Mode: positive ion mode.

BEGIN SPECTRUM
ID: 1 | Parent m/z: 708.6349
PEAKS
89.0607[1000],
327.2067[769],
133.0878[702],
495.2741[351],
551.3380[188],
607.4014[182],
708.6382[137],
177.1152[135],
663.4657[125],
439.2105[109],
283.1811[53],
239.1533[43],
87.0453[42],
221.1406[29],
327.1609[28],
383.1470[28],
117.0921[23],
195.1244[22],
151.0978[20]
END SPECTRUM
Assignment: No confident match or formula. RT 696 s.

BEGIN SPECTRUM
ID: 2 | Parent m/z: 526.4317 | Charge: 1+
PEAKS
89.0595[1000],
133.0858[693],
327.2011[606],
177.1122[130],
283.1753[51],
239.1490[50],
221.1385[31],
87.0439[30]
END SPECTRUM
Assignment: C27H60NO8+; most likely C27H56O8 as [M+NH4]+. No structure assigned. RT 696 s.
Structure candidates for C27H56O8 [M+NH4]+, most likely first: CCCCCCCCCCCCCOCCOCCOCCOCCOCCOCCOCCO 19% | CCCCCCCCCCCC(C)OCCOCCOCCOCCOCCOCCOCCO (in silico) 10% | something else 71%

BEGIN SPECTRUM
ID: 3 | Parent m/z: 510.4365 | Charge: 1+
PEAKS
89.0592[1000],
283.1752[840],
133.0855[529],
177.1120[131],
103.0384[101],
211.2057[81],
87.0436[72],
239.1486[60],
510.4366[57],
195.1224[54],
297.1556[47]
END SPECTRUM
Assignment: C27H60NO7+; most likely C27H56O7 as [M+NH4]+. No structure assigned. RT 701 s.
Structure candidates for C27H56O7 [M+NH4]+, most likely first: CCCCCCCCCCCCCCCOCCOCCOCCOCCOCCOCCO 36% | CCCCCCCCCCCCCC(C)OCCOCCOCCOCCOCCOCCO (in silico) 7% | something else 57%

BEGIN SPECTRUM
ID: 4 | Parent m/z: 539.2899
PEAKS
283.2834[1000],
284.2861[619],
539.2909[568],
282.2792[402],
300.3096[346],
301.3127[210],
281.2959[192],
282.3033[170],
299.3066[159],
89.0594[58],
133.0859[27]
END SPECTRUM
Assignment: Unknown. RT 701 s.

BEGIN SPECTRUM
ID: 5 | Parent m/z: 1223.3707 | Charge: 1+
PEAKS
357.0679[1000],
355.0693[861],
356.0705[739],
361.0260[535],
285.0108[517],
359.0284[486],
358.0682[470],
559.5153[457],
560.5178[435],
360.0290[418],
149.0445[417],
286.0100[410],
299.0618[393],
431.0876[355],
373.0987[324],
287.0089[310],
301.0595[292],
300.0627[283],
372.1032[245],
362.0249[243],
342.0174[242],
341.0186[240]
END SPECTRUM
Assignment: No annotation. RT 708 s.

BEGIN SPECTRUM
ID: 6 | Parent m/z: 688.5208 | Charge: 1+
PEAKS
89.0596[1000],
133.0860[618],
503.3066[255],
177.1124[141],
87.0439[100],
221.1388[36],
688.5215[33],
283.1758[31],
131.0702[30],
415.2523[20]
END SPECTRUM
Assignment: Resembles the [M+NH4]+ spectrum of Polidocanol (CCCCCCCCCCCCOCCOCCOCCOCCOCCOCCOCCOCCOCCO, m/z 600.4681); the precursor differs by +C4H8O2. (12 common, 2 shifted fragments) That gives C34H70O12 ([M+NH4]+). The formula is firmer than the structure. RT 709 s.

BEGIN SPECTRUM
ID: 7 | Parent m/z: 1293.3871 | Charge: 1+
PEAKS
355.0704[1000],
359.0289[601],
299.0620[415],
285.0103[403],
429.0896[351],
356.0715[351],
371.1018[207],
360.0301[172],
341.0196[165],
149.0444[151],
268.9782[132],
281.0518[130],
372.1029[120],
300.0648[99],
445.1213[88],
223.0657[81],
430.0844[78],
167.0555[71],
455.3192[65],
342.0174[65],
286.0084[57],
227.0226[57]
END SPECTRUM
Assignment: No confident match or formula. RT 710 s.

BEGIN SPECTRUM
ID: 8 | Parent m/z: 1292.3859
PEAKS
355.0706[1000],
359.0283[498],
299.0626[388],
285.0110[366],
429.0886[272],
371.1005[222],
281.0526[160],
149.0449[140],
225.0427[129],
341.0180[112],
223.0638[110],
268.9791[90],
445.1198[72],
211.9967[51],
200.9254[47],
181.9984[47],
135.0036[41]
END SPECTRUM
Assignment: Unknown. RT 710 s.

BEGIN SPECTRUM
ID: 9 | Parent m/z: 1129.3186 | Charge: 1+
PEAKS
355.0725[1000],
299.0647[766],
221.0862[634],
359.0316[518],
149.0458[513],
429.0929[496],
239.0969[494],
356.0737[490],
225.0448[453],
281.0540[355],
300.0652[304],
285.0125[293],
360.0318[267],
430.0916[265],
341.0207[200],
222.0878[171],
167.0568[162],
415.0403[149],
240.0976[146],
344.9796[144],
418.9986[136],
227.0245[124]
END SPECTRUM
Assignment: Not annotated. RT 725 s.

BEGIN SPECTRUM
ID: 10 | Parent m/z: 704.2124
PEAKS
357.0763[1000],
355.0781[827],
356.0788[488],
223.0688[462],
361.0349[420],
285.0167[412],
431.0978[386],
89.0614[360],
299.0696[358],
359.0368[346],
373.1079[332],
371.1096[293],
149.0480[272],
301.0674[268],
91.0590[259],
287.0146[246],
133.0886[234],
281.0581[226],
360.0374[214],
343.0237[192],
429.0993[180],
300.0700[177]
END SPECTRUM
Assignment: Unassigned. RT 727 s.

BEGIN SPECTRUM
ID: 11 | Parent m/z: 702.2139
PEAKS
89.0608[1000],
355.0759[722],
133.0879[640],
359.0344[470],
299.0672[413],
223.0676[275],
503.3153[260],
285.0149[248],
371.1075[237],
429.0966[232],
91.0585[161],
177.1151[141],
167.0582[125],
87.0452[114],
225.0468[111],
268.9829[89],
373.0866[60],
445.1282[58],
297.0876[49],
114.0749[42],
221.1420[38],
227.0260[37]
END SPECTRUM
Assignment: No annotation. RT 728 s.

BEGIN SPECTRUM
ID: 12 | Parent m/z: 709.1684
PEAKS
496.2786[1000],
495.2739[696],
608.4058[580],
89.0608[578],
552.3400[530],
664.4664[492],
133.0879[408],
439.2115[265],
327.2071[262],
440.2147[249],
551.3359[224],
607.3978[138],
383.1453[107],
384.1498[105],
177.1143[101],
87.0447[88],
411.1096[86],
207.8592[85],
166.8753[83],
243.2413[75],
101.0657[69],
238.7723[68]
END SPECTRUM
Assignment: Unassigned. RT 728 s.

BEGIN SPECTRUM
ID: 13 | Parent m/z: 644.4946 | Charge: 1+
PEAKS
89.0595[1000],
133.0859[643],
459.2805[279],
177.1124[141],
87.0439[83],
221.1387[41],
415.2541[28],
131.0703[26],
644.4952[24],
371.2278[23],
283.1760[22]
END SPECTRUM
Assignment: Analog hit: Polidocanol | CCCCCCCCCCCCOCCOCCOCCOCCOCCOCCOCCOCCOCCO | [M+NH4]+ | delta +44.0262 | +C2H4O. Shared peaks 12, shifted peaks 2. Formula C32H66O11, [M+NH4]+. Treat the relationship as a lead only. RT 731 s.

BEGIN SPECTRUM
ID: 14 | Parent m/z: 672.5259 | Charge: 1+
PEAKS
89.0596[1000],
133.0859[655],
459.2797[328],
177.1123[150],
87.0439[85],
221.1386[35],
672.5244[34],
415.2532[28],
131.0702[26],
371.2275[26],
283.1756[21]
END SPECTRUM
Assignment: C34H74NO11+; most likely C34H70O11 as [M+NH4]+. No structure assigned. RT 732 s.
Structure candidates for C34H70O11 [M+NH4]+, most likely first: CCCCCCCCCCCCCCOCCOCCOCCOCCOCCOCCOCCOCCOCCOCCO 28% | CCCCCCCCCCCCC(C)OCCOCCOCCOCCOCCOCCOCCOCCOCCOCCO (in silico) 5% | something else 67%

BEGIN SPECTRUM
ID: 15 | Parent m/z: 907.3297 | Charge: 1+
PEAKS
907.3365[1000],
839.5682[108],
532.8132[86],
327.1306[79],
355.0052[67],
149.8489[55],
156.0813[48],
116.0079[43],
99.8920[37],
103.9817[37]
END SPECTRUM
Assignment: Not annotated. RT 738 s.

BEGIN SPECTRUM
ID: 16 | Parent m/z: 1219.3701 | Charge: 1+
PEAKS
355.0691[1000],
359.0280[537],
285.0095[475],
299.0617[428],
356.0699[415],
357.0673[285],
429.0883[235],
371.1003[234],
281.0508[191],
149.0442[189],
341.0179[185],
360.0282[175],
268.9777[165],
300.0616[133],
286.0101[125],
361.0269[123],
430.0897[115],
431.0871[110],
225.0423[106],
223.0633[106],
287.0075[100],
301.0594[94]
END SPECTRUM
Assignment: Not annotated. RT 738 s.

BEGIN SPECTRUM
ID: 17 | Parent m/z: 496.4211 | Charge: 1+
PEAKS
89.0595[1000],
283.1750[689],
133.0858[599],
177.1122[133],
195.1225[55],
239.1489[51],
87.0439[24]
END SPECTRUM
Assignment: C26H58NO7+; most likely C26H54O7 as [M+NH4]+. No structure assigned. Likely class: Organooxygen compounds. RT 740 s.
Structure candidates for C26H54O7 [M+NH4]+, most likely first: 3,6,9,12,15,18-Hexaoxadotriacontan-1-ol, CCCCCCCCCCCCCCOCCOCCOCCOCCOCCOCCO 30% | CCCCCCCCCCCCC(C)OCCOCCOCCOCCOCCOCCO (in silico) 7% | something else 63%

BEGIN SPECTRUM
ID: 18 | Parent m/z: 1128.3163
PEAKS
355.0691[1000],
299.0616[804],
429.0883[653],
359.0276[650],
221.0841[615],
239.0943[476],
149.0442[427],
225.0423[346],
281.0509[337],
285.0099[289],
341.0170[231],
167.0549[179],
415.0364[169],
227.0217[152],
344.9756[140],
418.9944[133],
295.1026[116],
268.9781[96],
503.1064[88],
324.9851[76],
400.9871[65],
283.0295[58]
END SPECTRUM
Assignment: No confident match or formula. RT 740 s.

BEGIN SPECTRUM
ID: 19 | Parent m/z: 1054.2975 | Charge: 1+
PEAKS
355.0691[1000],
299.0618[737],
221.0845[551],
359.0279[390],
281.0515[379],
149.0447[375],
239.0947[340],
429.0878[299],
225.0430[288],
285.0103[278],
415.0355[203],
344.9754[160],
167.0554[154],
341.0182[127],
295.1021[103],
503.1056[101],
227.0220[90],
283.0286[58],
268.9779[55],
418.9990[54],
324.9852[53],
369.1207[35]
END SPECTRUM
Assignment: No confident match or formula. RT 740 s.

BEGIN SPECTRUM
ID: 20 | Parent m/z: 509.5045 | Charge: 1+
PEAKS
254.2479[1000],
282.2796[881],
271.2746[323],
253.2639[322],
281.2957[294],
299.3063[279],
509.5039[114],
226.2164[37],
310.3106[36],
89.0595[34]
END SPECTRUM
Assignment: C32H65N2O2+; most likely C32H64N2O2 as [M+H]+. No structure assigned. RT 744 s.
Structure candidates for C32H64N2O2 [M+H]+, most likely first: N-[2-(tetradecanoylamino)ethyl]hexadecanamide, CCCCCCCCCCCCCCCC(=O)NCCNC(=O)CCCCCCCCCCCCC 50% | something else 50%

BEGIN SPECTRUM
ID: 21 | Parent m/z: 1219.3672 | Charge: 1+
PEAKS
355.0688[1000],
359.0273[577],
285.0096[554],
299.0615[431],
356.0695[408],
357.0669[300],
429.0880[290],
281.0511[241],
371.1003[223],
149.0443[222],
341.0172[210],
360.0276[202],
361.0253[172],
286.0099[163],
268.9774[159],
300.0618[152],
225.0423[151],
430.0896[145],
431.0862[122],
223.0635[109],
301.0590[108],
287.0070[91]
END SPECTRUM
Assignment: Not annotated. RT 755 s.

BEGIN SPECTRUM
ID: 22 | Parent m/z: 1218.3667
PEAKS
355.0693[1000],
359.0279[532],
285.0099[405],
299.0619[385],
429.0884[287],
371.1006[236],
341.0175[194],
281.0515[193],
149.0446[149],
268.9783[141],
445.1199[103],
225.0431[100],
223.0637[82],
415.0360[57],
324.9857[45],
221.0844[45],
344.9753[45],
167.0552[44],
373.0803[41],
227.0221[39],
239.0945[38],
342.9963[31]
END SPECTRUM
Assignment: Not annotated. RT 755 s.

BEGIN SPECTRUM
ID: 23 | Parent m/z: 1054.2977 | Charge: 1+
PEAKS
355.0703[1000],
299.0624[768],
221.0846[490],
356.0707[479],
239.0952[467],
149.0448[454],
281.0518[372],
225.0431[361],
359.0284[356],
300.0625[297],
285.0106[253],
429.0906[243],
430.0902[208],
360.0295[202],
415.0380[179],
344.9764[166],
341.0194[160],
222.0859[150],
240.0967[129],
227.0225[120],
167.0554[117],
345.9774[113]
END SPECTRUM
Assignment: Unknown. RT 758 s.

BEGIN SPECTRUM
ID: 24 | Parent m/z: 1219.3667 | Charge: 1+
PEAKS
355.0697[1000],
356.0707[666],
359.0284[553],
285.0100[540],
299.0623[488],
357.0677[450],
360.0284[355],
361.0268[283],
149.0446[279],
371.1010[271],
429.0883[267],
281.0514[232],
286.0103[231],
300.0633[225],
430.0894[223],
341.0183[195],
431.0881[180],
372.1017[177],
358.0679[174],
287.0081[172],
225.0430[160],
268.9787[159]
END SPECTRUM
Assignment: Unassigned. RT 760 s.

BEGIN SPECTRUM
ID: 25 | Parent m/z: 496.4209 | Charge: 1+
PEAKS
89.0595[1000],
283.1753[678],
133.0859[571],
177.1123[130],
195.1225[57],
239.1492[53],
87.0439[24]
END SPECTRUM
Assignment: C26H58NO7+; most likely C26H54O7 as [M+NH4]+. No structure assigned. Likely class: Organooxygen compounds. RT 785 s.
Structure candidates for C26H54O7 [M+NH4]+, most likely first: 3,6,9,12,15,18-Hexaoxadotriacontan-1-ol, CCCCCCCCCCCCCCOCCOCCOCCOCCOCCOCCO 30% | CCCCCCCCCCCCC(C)OCCOCCOCCOCCOCCOCCO (in silico) 7% | something else 63%

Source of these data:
Organism or sample type: Amycolatopsis japonicum
Mass spectrometer: Orbitrap ID-X
Preparation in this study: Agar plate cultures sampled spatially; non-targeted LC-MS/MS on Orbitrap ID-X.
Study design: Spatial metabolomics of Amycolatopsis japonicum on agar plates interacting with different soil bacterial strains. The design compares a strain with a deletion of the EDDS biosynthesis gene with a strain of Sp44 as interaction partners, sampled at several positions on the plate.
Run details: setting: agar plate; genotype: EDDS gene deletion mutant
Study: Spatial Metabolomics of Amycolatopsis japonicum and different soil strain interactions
